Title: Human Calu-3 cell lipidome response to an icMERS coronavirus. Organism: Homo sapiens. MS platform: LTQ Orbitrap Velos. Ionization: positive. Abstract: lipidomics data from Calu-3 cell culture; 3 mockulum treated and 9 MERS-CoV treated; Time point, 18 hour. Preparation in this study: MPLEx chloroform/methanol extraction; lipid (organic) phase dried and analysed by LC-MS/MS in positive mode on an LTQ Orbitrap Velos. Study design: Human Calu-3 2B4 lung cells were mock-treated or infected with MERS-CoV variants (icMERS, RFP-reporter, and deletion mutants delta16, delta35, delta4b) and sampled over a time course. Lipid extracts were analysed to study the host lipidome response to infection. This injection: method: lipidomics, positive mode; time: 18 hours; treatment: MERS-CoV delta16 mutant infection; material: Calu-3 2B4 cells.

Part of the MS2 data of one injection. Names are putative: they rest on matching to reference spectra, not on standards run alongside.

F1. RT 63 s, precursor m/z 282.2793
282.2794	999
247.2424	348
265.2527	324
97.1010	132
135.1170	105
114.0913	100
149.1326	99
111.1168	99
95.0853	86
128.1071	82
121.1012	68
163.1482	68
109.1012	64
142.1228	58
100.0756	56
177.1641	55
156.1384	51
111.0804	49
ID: Lipid FA 18:1 amide (C18H35NO, [M+H]+), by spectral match. Double-bond position and branching are not determined.
Peak formulas, by exact mass: m/z 95.0853 C7H11+ | m/z 97.1010 C7H13+ | m/z 100.0756 C5H10NO+ | m/z 109.1012 C8H13+ | m/z 111.0804 C7H11O+ | m/z 111.1168 C8H15+ | m/z 114.0913 C6H12NO+ | m/z 121.1012 C9H13+ | m/z 128.1071 C7H14NO+ | m/z 135.1170 C10H15+ | m/z 142.1228 C8H16NO+ | m/z 149.1326 C11H17+ | m/z 156.1384 C9H18NO+ | m/z 247.2424 C18H31+ (loss of H2O + NH3) | m/z 265.2527 C18H33O+ (loss of NH3) | m/z 282.2794 C18H36NO+ (precursor)

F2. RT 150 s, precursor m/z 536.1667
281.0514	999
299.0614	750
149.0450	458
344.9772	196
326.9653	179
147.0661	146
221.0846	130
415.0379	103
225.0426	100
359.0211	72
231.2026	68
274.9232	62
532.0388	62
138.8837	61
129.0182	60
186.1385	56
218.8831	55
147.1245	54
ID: No annotation.

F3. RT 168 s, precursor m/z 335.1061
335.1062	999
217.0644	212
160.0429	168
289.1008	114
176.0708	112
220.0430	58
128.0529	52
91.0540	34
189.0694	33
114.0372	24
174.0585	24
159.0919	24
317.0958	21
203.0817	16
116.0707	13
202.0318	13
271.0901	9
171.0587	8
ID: Tentative: Penicillin G (C16H18N2O4S, [M+H]+), c1(CC(O)=NC2C(=O)N3C2SC(C)(C)C3C(=O)O)ccccc1, or a close isomer.
Peak formulas, by exact mass: m/z 91.0540 C7H7+ | m/z 114.0372 C5H8NS+ | m/z 116.0707 C5H10NO2+ | m/z 128.0529 C6H10NS+ | m/z 160.0429 C6H10NO2S+ | m/z 174.0585 C7H12NO2S+ | m/z 176.0708 C10H10NO2+ | m/z 203.0817 C11H11N2O2+ | m/z 217.0644 C8H13N2O3S+ | m/z 220.0430 C11H10NO2S+ | m/z 289.1008 C15H17N2O2S+ (loss of CH2O2) | m/z 317.0958 C16H17N2O3S+ (loss of H2O) | m/z 335.1062 C16H19N2O4S+ (precursor)

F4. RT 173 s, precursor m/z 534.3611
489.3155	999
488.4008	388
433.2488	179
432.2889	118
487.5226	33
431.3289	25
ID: No confident match or formula.

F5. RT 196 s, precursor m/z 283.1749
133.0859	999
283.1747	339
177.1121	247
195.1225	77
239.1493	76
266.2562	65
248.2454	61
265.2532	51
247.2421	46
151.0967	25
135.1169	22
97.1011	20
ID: Hexaethylene glycol, OCCOCCOCCOCCOCCOCCO; C12H26O7, [M+H]+. No standard was run. Likely class: Organooxygen compounds.
Peak formulas, by exact mass: m/z 133.0859 C6H13O3+ (*CCOCCOCCO) | m/z 177.1121 C8H17O4+ (*CCOCCOCCOCCO) | m/z 195.1225 C8H19O5+ (*OCCOCCOCCOCCO) | m/z 239.1493 C10H23O6+ (loss of C2H4O) | m/z 283.1747 C12H27O7+ (precursor)
Possible structures for C12H26O7 [M+H]+ (probability): Hexaethylene glycol, OCCOCCOCCOCCOCCOCCO, p=94% | other, p=6%

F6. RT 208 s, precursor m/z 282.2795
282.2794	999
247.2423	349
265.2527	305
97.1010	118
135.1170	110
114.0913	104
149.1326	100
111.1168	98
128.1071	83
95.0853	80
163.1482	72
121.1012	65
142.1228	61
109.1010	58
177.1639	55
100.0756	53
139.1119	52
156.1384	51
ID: C18H35NO, seen as [M+H]+: FA 18:1 amide.
Peak formulas, by exact mass: m/z 95.0853 C7H11+ | m/z 97.1010 C7H13+ | m/z 100.0756 C5H10NO+ | m/z 109.1010 C8H13+ | m/z 111.1168 C8H15+ | m/z 114.0913 C6H12NO+ | m/z 121.1012 C9H13+ | m/z 128.1071 C7H14NO+ | m/z 135.1170 C10H15+ | m/z 139.1119 C9H15O+ | m/z 142.1228 C8H16NO+ | m/z 149.1326 C11H17+ | m/z 156.1384 C9H18NO+ | m/z 247.2423 C18H31+ (loss of H2O + NH3) | m/z 265.2527 C18H33O+ (loss of NH3) | m/z 282.2794 C18H36NO+ (precursor)

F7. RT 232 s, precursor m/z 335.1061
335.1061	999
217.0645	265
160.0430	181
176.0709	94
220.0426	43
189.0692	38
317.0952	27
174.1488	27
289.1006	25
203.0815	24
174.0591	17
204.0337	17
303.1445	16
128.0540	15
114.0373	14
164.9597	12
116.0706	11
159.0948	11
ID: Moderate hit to Penicillin G, C12SC(C)(C)C(C(=O)O)N1C(=O)C2N=C(O)Cc1ccccc1; C16H18N2O4S as [M+H]+. The formula is firmer than the structure.
Peak formulas, by exact mass: m/z 114.0373 C5H8NS+ | m/z 116.0706 C5H10NO2+ | m/z 160.0430 C6H10NO2S+ | m/z 174.0591 C7H12NO2S+ | m/z 176.0709 C10H10NO2+ | m/z 203.0815 C11H11N2O2+ | m/z 217.0645 C8H13N2O3S+ | m/z 220.0426 C11H10NO2S+ | m/z 289.1006 C15H17N2O2S+ (loss of CH2O2) | m/z 317.0952 C16H17N2O3S+ (loss of H2O) | m/z 335.1061 C16H19N2O4S+ (precursor)

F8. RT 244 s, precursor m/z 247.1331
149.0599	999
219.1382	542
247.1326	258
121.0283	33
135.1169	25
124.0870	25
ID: The ion is C15H19O3+.
Peak formulas, by exact mass: m/z 149.0599 C9H9O2+ (loss of C6H10O) | m/z 219.1382 C14H19O2+ (loss of CO) | m/z 247.1326 C15H19O3+ (precursor)

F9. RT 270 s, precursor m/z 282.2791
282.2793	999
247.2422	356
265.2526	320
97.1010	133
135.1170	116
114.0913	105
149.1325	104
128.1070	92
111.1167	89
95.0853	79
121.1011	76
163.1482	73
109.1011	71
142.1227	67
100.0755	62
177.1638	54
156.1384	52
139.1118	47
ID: C18H35NO, seen as [M+H]+: FA 18:1 amide.
Peak formulas, by exact mass: m/z 95.0853 C7H11+ | m/z 97.1010 C7H13+ | m/z 100.0755 C5H10NO+ | m/z 109.1011 C8H13+ | m/z 111.1167 C8H15+ | m/z 114.0913 C6H12NO+ | m/z 121.1011 C9H13+ | m/z 128.1070 C7H14NO+ | m/z 135.1170 C10H15+ | m/z 139.1118 C9H15O+ | m/z 142.1227 C8H16NO+ | m/z 149.1325 C11H17+ | m/z 156.1384 C9H18NO+ | m/z 247.2422 C18H31+ (loss of H2O + NH3) | m/z 265.2526 C18H33O+ (loss of NH3) | m/z 282.2793 C18H36NO+ (precursor)

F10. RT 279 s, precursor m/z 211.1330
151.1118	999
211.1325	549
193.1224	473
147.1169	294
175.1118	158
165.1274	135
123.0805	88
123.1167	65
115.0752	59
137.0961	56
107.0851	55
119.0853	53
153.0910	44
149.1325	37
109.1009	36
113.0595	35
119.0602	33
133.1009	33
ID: Ion C12H19O3+, likely [M+H]+ of C12H18O3; structure open. Likely class: Lactones.
Peak formulas, by exact mass: m/z 107.0851 C8H11+ | m/z 115.0752 C6H11O2+ (loss of C6H8O) | m/z 119.0853 C9H11+ (loss of C3H8O3) | m/z 123.0805 C8H11O+ (loss of C4H8O2) | m/z 123.1167 C9H15+ (loss of C3H4O3) | m/z 137.0961 C9H13O+ (loss of C3H6O2) | m/z 147.1169 C11H15+ (loss of CH2O2 + H2O) | m/z 151.1118 C10H15O+ (loss of C2H4O2) | m/z 153.0910 C9H13O2+ (loss of C3H6O) | m/z 165.1274 C11H17O+ (loss of CH2O2) | m/z 175.1118 C12H15O+ (loss of 2 H2O) | m/z 193.1224 C12H17O2+ (loss of H2O) | m/z 211.1325 C12H19O3+ (precursor)
Possible structures for C12H18O3 [M+H]+ (probability): Jasmonic acid, CCC=CCC1C(=O)CCC1CC(=O)O, p=24% | 9-ethyl-6,12-dioxatricyclo[7.2.1.01,7]dodecan-5-one, CCC12CCC3(CCCC(=O)OC3C1)O2, p=9% | 4a,7,7-trimethyl-4,6,8,8a-tetrahydro-3H-chromene-2,5-dione, CC1(C)CC(=O)C2(C)CCC(=O)OC2C1, p=4% | 2,5'-dimethyl-5'-vinylhexahydro-2,2'-bifuran-5(2h)-one, C=CC1(C)CCC(C2(C)CCC(=O)O2)O1, p=3% | other, p=60%

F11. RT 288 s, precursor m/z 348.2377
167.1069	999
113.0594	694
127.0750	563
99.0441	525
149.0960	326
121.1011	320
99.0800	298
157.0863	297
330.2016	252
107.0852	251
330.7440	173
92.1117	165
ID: The ion is C17H34NO6+.
Peak formulas, by exact mass: m/z 99.0441 C5H7O2+ | m/z 99.0800 C6H11O+ | m/z 107.0852 C8H11+ | m/z 113.0594 C6H9O2+ | m/z 121.1011 C9H13+ | m/z 127.0750 C7H11O2+ | m/z 149.0960 C10H13O+ | m/z 157.0863 C8H13O3+ | m/z 167.1069 C10H15O2+

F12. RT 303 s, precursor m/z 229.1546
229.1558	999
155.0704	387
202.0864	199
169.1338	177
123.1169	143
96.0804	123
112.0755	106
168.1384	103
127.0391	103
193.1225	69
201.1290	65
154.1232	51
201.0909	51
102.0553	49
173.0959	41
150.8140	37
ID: The ion is C11H21N2O3+.
Peak formulas, by exact mass: m/z 96.0804 C6H10N+ | m/z 102.0553 C4H8NO2+ | m/z 112.0755 C6H10NO+ | m/z 123.1169 C9H15+ | m/z 127.0391 C6H7O3+ | m/z 154.1232 C9H16NO+ (loss of C2H5NO2) | m/z 155.0704 C8H11O3+ (loss of C3H10N2) | m/z 168.1384 C10H18NO+ (loss of CH3NO2) | m/z 169.1338 C9H17N2O+ (loss of C2H4O2) | m/z 229.1558 C11H21N2O3+ (precursor)

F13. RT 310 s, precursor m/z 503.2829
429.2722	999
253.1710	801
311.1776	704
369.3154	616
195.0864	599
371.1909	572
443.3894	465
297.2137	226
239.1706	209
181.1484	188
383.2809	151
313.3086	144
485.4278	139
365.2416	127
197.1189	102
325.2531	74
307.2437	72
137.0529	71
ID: Unknown.

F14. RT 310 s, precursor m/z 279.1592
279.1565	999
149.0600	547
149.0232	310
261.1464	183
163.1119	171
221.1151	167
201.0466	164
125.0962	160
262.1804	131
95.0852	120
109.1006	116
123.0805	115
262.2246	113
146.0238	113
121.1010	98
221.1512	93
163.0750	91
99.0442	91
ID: The ion is C16H23O4+.
Peak formulas, by exact mass: m/z 95.0852 C7H11+ | m/z 99.0442 C5H7O2+ | m/z 109.1006 C8H13+ | m/z 121.1010 C9H13+ | m/z 123.0805 C8H11O+ | m/z 125.0962 C8H13O+ | m/z 149.0232 C8H5O3+ | m/z 149.0600 C9H9O2+ | m/z 163.0750 C10H11O2+ | m/z 163.1119 C11H15O+ | m/z 279.1565 C16H23O4+ (precursor)

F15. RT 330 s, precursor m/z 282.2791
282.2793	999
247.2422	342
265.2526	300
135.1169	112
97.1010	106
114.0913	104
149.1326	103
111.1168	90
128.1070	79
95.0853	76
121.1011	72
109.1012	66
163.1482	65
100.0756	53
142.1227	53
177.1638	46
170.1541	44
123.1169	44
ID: [M+H]+ of FA 18:1 amide, C18H35NO; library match, given at the level the spectrum supports.
Peak formulas, by exact mass: m/z 95.0853 C7H11+ | m/z 97.1010 C7H13+ | m/z 100.0756 C5H10NO+ | m/z 109.1012 C8H13+ | m/z 111.1168 C8H15+ | m/z 114.0913 C6H12NO+ | m/z 121.1011 C9H13+ | m/z 123.1169 C9H15+ | m/z 128.1070 C7H14NO+ | m/z 135.1169 C10H15+ | m/z 142.1227 C8H16NO+ | m/z 149.1326 C11H17+ | m/z 170.1541 C10H20NO+ | m/z 247.2422 C18H31+ (loss of H2O + NH3) | m/z 265.2526 C18H33O+ (loss of NH3) | m/z 282.2793 C18H36NO+ (precursor)

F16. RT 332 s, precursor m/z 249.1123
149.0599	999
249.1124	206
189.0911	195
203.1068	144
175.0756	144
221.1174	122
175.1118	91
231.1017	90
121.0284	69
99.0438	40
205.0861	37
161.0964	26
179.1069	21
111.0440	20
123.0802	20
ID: The ion is C14H17O4+.
Peak formulas, by exact mass: m/z 121.0284 C7H5O2+ | m/z 149.0599 C9H9O2+ | m/z 175.0756 C11H11O2+ (loss of C3H6O2) | m/z 175.1118 C12H15O+ (loss of C2H2O3) | m/z 189.0911 C12H13O2+ (loss of C2H4O2) | m/z 203.1068 C13H15O2+ (loss of CH2O2) | m/z 221.1174 C13H17O3+ (loss of CO) | m/z 231.1017 C14H15O3+ (loss of H2O) | m/z 249.1124 C14H17O4+ (precursor)

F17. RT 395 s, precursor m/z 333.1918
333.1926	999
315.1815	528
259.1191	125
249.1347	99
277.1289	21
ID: Ion C17H25N4O3+, likely [M+H]+ of C17H24N4O3; structure open.
Peak formulas, by exact mass: m/z 249.1347 C12H17N4O2+ (loss of C5H8O) | m/z 259.1191 C13H15N4O2+ (loss of C4H10O) | m/z 315.1815 C17H23N4O2+ (loss of H2O) | m/z 333.1926 C17H25N4O3+ (precursor)
Possible structures for C17H24N4O3 [M+H]+ (probability): CN(C)c1cc2c(cc1NC(=O)C(C)(C)C)n(C)c(=O)c(=O)n2C, p=13% | CC(C)c1cnc2c(c1NC(=O)C(C)(C)C)c(=O)n(C)c(=O)n2C, p=7% | CCCc1cnc2c(c1NC(=O)C(C)(C)C)c(=O)n(C)c(=O)n2C, p=5% | other, p=75%

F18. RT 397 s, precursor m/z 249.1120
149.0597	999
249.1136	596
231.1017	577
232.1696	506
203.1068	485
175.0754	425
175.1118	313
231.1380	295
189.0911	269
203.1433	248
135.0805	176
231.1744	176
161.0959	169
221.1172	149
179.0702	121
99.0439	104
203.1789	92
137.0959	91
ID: The ion is C14H17O4+.
Peak formulas, by exact mass: m/z 99.0439 C5H7O2+ | m/z 135.0805 C9H11O+ | m/z 137.0959 C9H13O+ | m/z 149.0597 C9H9O2+ | m/z 161.0959 C11H13O+ (loss of C3H4O3) | m/z 175.0754 C11H11O2+ (loss of C3H6O2) | m/z 175.1118 C12H15O+ (loss of C2H2O3) | m/z 179.0702 C10H11O3+ (loss of C4H6O) | m/z 189.0911 C12H13O2+ (loss of C2H4O2) | m/z 203.1068 C13H15O2+ (loss of CH2O2) | m/z 221.1172 C13H17O3+ (loss of CO) | m/z 231.1017 C14H15O3+ (loss of H2O) | m/z 249.1136 C14H17O4+ (precursor)

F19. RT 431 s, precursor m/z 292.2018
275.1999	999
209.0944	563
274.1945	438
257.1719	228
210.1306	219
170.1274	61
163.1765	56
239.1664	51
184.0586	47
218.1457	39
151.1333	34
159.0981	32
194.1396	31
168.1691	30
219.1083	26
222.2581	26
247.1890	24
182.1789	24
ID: No confident match or formula.

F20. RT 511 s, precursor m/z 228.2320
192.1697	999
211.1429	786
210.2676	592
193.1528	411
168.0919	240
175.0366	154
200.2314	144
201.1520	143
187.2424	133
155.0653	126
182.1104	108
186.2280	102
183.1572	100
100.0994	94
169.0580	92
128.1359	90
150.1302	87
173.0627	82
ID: Not annotated.
